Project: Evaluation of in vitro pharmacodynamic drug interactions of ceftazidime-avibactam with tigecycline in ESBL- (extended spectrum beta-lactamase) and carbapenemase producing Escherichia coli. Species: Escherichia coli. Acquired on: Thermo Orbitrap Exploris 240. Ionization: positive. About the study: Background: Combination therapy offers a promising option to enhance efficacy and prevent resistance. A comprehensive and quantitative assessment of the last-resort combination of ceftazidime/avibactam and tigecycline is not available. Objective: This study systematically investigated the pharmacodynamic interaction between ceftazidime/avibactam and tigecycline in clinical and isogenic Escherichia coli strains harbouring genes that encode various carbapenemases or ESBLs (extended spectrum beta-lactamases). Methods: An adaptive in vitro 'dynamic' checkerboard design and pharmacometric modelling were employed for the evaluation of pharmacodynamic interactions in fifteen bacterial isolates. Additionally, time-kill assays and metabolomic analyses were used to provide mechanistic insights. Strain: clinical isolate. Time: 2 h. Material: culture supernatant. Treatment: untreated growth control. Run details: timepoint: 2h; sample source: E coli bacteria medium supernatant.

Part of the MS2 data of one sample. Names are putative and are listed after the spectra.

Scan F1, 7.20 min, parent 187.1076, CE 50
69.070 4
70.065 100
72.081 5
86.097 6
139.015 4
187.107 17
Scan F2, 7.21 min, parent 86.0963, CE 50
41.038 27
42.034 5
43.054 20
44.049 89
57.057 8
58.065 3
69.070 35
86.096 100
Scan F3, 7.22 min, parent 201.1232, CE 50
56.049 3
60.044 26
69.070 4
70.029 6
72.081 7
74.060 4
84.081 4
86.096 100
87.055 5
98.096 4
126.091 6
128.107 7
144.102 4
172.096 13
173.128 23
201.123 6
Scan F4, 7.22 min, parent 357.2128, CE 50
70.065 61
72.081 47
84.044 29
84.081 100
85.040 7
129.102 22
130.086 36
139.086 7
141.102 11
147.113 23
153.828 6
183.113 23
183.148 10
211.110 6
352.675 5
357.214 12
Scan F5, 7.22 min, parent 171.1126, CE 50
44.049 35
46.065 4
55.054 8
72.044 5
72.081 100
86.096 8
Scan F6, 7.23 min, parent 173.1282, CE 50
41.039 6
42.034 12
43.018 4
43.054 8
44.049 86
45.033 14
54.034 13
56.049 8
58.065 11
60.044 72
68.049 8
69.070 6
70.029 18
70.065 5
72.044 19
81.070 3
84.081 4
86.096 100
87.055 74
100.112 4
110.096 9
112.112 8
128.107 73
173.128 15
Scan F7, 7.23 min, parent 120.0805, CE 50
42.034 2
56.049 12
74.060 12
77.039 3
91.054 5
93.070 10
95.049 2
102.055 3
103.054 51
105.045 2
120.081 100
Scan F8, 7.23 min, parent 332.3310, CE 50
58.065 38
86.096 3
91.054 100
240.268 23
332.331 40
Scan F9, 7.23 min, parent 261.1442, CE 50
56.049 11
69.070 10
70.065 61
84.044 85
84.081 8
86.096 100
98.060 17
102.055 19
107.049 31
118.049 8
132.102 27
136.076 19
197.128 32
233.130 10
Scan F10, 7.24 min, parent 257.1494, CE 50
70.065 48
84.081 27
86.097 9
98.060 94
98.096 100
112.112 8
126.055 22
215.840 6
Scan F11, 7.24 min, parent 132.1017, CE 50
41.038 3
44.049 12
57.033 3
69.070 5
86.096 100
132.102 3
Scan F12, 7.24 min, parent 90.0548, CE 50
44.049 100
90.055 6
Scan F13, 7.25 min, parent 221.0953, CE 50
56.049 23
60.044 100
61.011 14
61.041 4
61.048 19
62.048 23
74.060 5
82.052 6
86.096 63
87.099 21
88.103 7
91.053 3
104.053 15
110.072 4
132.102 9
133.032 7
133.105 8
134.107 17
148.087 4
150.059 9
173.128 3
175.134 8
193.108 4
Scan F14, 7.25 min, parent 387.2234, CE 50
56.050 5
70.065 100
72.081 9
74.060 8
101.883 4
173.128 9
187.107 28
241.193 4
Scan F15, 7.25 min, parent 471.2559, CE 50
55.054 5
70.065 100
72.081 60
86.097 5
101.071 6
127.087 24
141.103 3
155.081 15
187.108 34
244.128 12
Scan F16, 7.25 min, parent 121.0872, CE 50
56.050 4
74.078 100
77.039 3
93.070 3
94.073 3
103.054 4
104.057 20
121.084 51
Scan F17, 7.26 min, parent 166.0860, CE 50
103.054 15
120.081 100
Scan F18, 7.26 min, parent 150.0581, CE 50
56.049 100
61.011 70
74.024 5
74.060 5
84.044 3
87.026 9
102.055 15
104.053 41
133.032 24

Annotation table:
F1 (187.1076): Likely formula C8H14N2O3 ([M+H]+, ion C8H15N2O3+). Likely class: Carboxylic acids and derivatives.
Peak assignments: 70.065 = C4H8N+; 72.081 = C4H10N+; 86.097 = C5H12N+; 187.107 = C8H15N2O3+ precursor
F2 (86.0963): The ion is C5H12N+.
Peak assignments: 41.038 = C3H5+; 42.034 = C2H4N+; 43.054 = C3H7+; 44.049 = C2H6N+; 69.070 = C5H9+; 86.096 = C5H12N+ precursor
F3 (201.1232): The ion is C9H17N2O3+.
Peak assignments: 60.044 = C2H6NO+; 69.070 = C5H9+; 70.029 = C3H4NO+; 72.081 = C4H10N+; 86.096 = C5H12N+; 87.055 = C3H7N2O+; 126.091 = C7H12NO+; 128.107 = C7H14NO+; 172.096 = C8H14NO3+; 173.128 = C8H17N2O2+; 201.123 = C9H17N2O3+ precursor
F4 (357.2128): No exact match. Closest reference: PyroGlu-Pro-Lys, NCCCCC(NC(=O)C1CCCN1C(=O)C1CCC(=O)N1)C(=O)O ([M+H]+ 355.1976), shifted by +2.0157 (+H2). 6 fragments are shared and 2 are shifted. Formula C16H28N4O5, [M+H]+. Reads as two more hydrogens (a reduced form). The link is tentative.
Peak assignments: 70.065 = C4H8N+; 72.081 = C4H10N+; 84.044 = C4H6NO+; 84.081 = C5H10N+; 129.102 = C6H13N2O+; 130.086 = C6H12NO2+; 147.113 = C6H15N2O2+; 183.113 = C9H15N2O2+; 357.214 = C16H29N4O5+ precursor
F5 (171.1126): The ion is C8H15N2O2+.
Peak assignments: 44.049 = C2H6N+; 55.054 = C4H7+; 72.044 = C3H6NO+; 72.081 = C4H10N+; 86.096 = C5H12N+
F6 (173.1282): The ion is C8H17N2O2+.
Peak assignments: 41.039 = C3H5+; 42.034 = C2H4N+; 43.018 = C2H3O+; 43.054 = C3H7+; 44.049 = C2H6N+; 45.033 = C2H5O+; 54.034 = C3H4N+; 56.049 = C3H6N+; 58.065 = C3H8N+; 60.044 = C2H6NO+; 68.049 = C4H6N+; 69.070 = C5H9+; 70.029 = C3H4NO+; 70.065 = C4H8N+; 72.044 = C3H6NO+; 84.081 = C5H10N+; 86.096 = C5H12N+; 87.055 = C3H7N2O+; 110.096 = C7H12N+; 112.112 = C7H14N+; 128.107 = C7H14NO+; 173.128 = C8H17N2O2+ precursor
F7 (120.0805): The ion is C8H10N+. May be an in-source fragment.
Peak assignments: 56.049 = C3H6N+; 77.039 = C6H5+; 91.054 = C7H7+; 93.070 = C7H9+; 103.054 = C8H7+; 120.081 = C8H10N+ precursor
F8 (332.3310): The ion is C23H42N+. Likely class: Benzene and substituted derivatives.
Peak assignments: 58.065 = C3H8N+; 91.054 = C7H7+; 240.268 = C16H34N+; 332.331 = C23H42N+ precursor
F9 (261.1442): Likely formula C11H20N2O5 ([M+H]+, ion C11H21N2O5+). Likely class: Carboxylic acids and derivatives.
Peak assignments: 56.049 = C3H6N+; 69.070 = C5H9+; 70.065 = C4H8N+; 84.044 = C4H6NO+; 84.081 = C5H10N+; 86.096 = C5H12N+; 98.060 = C5H8NO+; 102.055 = C4H8NO2+; 107.049 = C7H7O+; 118.049 = C4H8NO3+; 132.102 = C6H14NO2+; 136.076 = C8H10NO+; 197.128 = C10H17N2O2+
Structure candidates for C11H20N2O5 [M+H]+, most likely first: Glu-Leu, CC(C)CC(NC(=O)C(N)CCC(=O)O)C(=O)O, p=28%; glutamylisoleucine, CCC(C)C(NC(=O)C(N)CCC(=O)O)C(=O)O, p=6%; something else, p=66%
F10 (257.1494): The ion is C12H21N2O4+. Likely class: Carboxylic acids and derivatives.
Peak assignments: 70.065 = C4H8N+; 84.081 = C5H10N+; 86.097 = C5H12N+; 98.060 = C5H8NO+; 98.096 = C6H12N+; 112.112 = C7H14N+; 126.055 = C6H8NO2+
Structure candidates for C12H20N2O4 [M+H]+, most likely first: CCC(C)C(NC(=O)C1CCCN1C=O)C(=O)O (in silico), p=6%; CC(C)CC(NC(=O)C1CCCN1C=O)C(=O)O (in silico), p=4%; something else, p=90%
F11 (132.1017): C6H13NO2, [M+H]+: Leucine or an isomer (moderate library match). CC(C)CC(N)C(=O)O The spectrum does not separate it from Norleucine (CCCCC(N)C(=O)O). Compound class: Organic acids and derivatives / Carboxylic acids and derivatives. May be an in-source fragment of F9.
Peak assignments: 41.038 = C3H5+; 44.049 = C2H6N+; 69.070 = C5H9+; 86.096 = C5H12N+; 132.102 = C6H14NO2+ precursor
F12 (90.0548): The ion is C3H8NO2+. May be an in-source fragment.
Peak assignments: 44.049 = C2H6N+; 90.055 = C3H8NO2+ precursor
F13 (221.0953): Likely formula C8H16N2O3S ([M+H]+, ion C8H17N2O3S+). Likely class: Carboxylic acids and derivatives.
Peak assignments: 56.049 = C3H6N+; 60.044 = C2H6NO+; 61.011 = C2H5S+; 74.060 = C3H8NO+; 86.096 = C5H12N+; 104.053 = C4H10NS+; 132.102 = C6H14NO2+; 133.032 = C5H9O2S+; 133.105 = C7H17S+; 150.059 = C5H12NO2S+
Structure candidates for C8H16N2O3S [M+H]+, most likely first: Alanyl-methionine, CSCCC(NC(=O)C(C)N)C(=O)O, p=45%; something else, p=55%
F14 (387.2234): Likely formula C17H30N4O6 ([M+H]+, ion C17H31N4O6+).
Peak assignments: 56.050 = C3H6N+; 70.065 = C4H8N+; 72.081 = C4H10N+; 74.060 = C3H8NO+; 173.128 = C8H17N2O2+; 187.107 = C8H15N2O3+
Structure candidates for C17H30N4O6 [M+H]+, most likely first: CC(NC(=O)C1CCCN1C(=O)C(NC(=O)C(N)C(C)O)C(C)C)C(=O)O (in silico), p=18%; CC(C)C(NC(=O)C(N)C(C)O)C(=O)N1CCCC1C(=O)N(C)CC(=O)O, p=6%; something else, p=76%
F15 (471.2559): The ion is C20H35N6O7+. Likely class: Polypeptides.
Peak assignments: 55.054 = C4H7+; 70.065 = C4H8N+; 72.081 = C4H10N+; 86.097 = C5H12N+; 101.071 = C4H9N2O+; 127.087 = C6H11N2O+; 155.081 = C7H11N2O2+; 187.108 = C8H15N2O3+; 244.128 = C10H18N3O4+
F16 (121.0872): No confident match or formula.
F17 (166.0860): Level 2: Phenylalanine | C9H11NO2 | [M+H]+ | NC(Cc1ccccc1)C(=O)O. Belongs to Organic acids and derivatives / Carboxylic acids and derivatives.
Peak assignments: 103.054 = C8H7+; 120.081 = C8H10N+
F18 (150.0581): Methionine, C5H11NO2S, [M+H]+, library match (level 2). SMILES CSCCC(N)C(=O)O. Belongs to Organic acids and derivatives > Carboxylic acids and derivatives.
Peak assignments: 56.049 = C3H6N+; 61.011 = C2H5S+; 74.024 = C2H4NO2+; 74.060 = C3H8NO+; 84.044 = C4H6NO+; 87.026 = C4H7S+; 102.055 = C4H8NO2+; 104.053 = C4H10NS+; 133.032 = C5H9O2S+
